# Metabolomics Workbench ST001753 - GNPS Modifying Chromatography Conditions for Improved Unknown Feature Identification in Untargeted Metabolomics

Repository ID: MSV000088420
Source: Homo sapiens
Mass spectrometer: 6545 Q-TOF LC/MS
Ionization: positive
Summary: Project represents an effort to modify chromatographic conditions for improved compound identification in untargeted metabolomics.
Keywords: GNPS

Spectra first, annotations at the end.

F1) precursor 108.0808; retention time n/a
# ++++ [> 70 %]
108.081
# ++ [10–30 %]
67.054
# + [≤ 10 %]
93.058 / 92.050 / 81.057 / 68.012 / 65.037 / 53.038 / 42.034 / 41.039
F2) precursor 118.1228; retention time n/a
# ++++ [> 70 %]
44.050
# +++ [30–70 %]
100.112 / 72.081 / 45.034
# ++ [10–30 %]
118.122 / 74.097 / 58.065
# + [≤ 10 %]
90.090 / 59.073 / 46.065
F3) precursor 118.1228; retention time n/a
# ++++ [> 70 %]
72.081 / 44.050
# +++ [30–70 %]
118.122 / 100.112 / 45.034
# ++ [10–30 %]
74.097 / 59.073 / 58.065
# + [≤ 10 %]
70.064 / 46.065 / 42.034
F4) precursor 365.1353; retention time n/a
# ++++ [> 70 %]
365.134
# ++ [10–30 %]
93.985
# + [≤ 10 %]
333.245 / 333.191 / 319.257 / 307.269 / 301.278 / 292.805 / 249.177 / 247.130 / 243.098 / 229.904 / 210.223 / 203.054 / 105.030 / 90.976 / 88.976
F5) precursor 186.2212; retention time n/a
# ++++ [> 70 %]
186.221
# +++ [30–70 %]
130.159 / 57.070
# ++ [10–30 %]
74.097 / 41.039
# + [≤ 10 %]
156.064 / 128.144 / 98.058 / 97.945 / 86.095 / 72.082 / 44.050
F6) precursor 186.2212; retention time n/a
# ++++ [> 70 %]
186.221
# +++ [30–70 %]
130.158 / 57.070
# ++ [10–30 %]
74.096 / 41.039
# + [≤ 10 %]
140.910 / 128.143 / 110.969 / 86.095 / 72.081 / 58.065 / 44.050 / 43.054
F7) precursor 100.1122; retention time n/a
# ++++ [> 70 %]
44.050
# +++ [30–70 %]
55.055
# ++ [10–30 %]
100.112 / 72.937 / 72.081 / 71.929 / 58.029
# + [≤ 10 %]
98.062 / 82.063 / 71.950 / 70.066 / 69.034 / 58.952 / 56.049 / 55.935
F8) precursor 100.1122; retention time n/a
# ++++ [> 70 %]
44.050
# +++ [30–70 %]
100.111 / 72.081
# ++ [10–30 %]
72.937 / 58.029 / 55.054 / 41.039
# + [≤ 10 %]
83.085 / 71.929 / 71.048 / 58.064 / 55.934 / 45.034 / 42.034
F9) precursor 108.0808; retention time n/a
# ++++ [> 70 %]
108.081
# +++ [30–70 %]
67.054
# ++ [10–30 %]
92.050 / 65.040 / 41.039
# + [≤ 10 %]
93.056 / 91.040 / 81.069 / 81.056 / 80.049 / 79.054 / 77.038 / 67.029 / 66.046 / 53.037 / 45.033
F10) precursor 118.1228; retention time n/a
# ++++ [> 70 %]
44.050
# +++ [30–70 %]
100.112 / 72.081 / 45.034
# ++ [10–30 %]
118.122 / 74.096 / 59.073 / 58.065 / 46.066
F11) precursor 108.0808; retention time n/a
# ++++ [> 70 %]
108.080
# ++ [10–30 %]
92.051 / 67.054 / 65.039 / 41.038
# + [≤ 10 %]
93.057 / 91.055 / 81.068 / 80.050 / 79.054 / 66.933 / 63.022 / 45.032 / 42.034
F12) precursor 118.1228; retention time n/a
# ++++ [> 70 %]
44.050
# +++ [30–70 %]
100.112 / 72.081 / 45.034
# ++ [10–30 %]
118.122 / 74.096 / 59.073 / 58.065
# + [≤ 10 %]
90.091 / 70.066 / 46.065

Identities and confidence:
F1 (108.0808): Level 3: C7H9N | [M+H]+ | 2,6-Dimethylpyridine or isomer | Cc1cccc(C)n1. (Organoheterocyclic compounds > Pyridines and derivatives).
Peak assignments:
- 41.039 C3H5+ loss of C4H5N
- 42.034 C2H4N+ loss of C5H6
- 67.054 C5H7+ loss of C2H3N
- 92.050 C6H6N+ loss of CH4
- 93.058 C6H7N+•
- 108.081 C7H10N+ (precursor)
F2 (118.1228): Neutral formula C6H15NO ([M+H]+); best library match N,N-Diethylethanolamine, SMILES CCN(CC)CCO.
Peak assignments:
- 44.050 C2H6N+ loss of C4H10O
- 45.034 C2H5O+ loss of C4H11N
- 46.065 C2H8N+ loss of C4H8O
- 58.065 C3H8N+ loss of C3H8O
- 72.081 C4H10N+ loss of C2H6O
- 74.097 C4H12N+ loss of C2H4O
- 100.112 C6H14N+ loss of H2O
- 118.122 C6H16NO+ (precursor)
F3 (118.1228): C6H15NO, seen as [M+H]+. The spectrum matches N,N-Diethylethanolamine, CCN(CC)CCO (MSI level 2). (Organonitrogen compounds).
Peak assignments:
- 44.050 C2H6N+ loss of C4H10O
- 45.034 C2H5O+ loss of C4H11N
- 46.065 C2H8N+ loss of C4H8O
- 58.065 C3H8N+ loss of C3H8O
- 70.064 C4H8N+ loss of C2H8O
- 72.081 C4H10N+ loss of C2H6O
- 74.097 C4H12N+ loss of C2H4O
- 100.112 C6H14N+ loss of H2O
- 118.122 C6H16NO+ (precursor)
F4 (365.1353): Unassigned.
F5 (186.2212): Ion formula C12H28N+; adduct and structure open. Likely class: Organonitrogen compounds. (p = 1.00).
Peak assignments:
- 41.039 C3H5+ loss of C9H23N
- 44.050 C2H6N+ loss of C10H22
- 57.070 C4H9+ loss of C8H19N
- 74.097 C4H12N+ loss of C8H16
- 128.144 C8H18N+ loss of C4H10
- 130.159 C8H20N+ loss of C4H8
- 186.221 C12H28N+ (precursor)
F6 (186.2212): Level 2: Tributylamine | C12H27N | [M+H]+ | CCCCN(CCCC)CCCC.
Peak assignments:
- 57.070 C4H9+ (*CCCC)
- 72.081 C4H10N+ loss of C8H18
- 74.096 C4H12N+ loss of C8H16
- 128.143 C8H18N+ (*N(CCCC)CCCC)
- 130.158 C8H20N+ (*N(CCCC)CCCC)
- 186.221 C12H28N+ (precursor)
F7 (100.1122): Ion C6H14N+, likely [M+H]+ of C6H13N; structure open. (p = 0.97).
Peak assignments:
- 44.050 C2H6N+ loss of C4H8
- 55.055 C4H7+ loss of C2H7N
- 56.049 C3H6N+ loss of C3H8
- 72.081 C4H10N+ loss of C2H4
- 100.112 C6H14N+ (precursor)
Structure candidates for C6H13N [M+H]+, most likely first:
- CC1CCCCN1, p=0.13
- Cyclohexylamine, NC1CCCCC1, p=0.06
- 2,5-dimethylpyrrolidine, CC1CCC(C)N1, p=0.03
- something else, p=0.78
F8 (100.1122): Ion C6H14N+, likely [M+H]+ of C6H13N; structure open. (p = 0.97).
Peak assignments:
- 41.039 C3H5+ loss of C3H9N
- 42.034 C2H4N+ loss of C4H10
- 44.050 C2H6N+ loss of C4H8
- 55.054 C4H7+ loss of C2H7N
- 72.081 C4H10N+ loss of C2H4
- 100.111 C6H14N+ (precursor)
Structure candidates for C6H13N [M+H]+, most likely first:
- CC1CCCCN1, p=0.13
- Cyclohexylamine, NC1CCCCC1, p=0.06
- 2,5-dimethylpyrrolidine, CC1CCC(C)N1, p=0.03
- something else, p=0.78
F9 (108.0808): Level 2: 2,6-Dimethylpyridine | C7H9N | [M+H]+ | Cc1cccc(C)n1 Alternative with the same formula: 3,5-Dimethylpyridine (Cc1cncc(C)c1).
Peak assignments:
- 41.039 C3H5+ loss of C4H5N
- 67.054 C5H7+ loss of C2H3N
- 79.054 C6H7+ loss of CH3N
- 80.049 C5H6N+ loss of C2H4
- 92.050 C6H6N+ loss of CH4
- 108.081 C7H10N+ (precursor)
F10 (118.1228): [M+H]+ of N,N-Diethylethanolamine (C6H15NO); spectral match. CCN(CC)CCO.
Peak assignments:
- 44.050 C2H6N+ loss of C4H10O
- 45.034 C2H5O+ loss of C4H11N
- 46.066 C2H8N+ loss of C4H8O
- 58.065 C3H8N+ loss of C3H8O
- 72.081 C4H10N+ loss of C2H6O
- 74.096 C4H12N+ loss of C2H4O
- 100.112 C6H14N+ loss of H2O
- 118.122 C6H16NO+ (precursor)
F11 (108.0808): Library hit: 2,6-Dimethylpyridine; C7H9N; [M+H]+; Cc1cccc(C)n1. Compound class: Organoheterocyclic compounds > Pyridines and derivatives.
Peak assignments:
- 41.038 C3H5+ loss of C4H5N
- 42.034 C2H4N+ loss of C5H6
- 65.039 C5H5+ loss of C2H5N
- 67.054 C5H7+ loss of C2H3N
- 79.054 C6H7+ loss of CH3N
- 80.050 C5H6N+ loss of C2H4
- 93.057 C6H7N+•
- 108.080 C7H10N+ (precursor)
F12 (118.1228): Putatively N,N-Diethylethanolamine (C6H15NO, [M+H]+): CCN(CC)CCO.
Peak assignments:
- 44.050 C2H6N+ loss of C4H10O
- 45.034 C2H5O+ loss of C4H11N
- 46.065 C2H8N+ loss of C4H8O
- 58.065 C3H8N+ loss of C3H8O
- 72.081 C4H10N+ loss of C2H6O
- 74.096 C4H12N+ loss of C2H4O
- 100.112 C6H14N+ loss of H2O
- 118.122 C6H16NO+ (precursor)
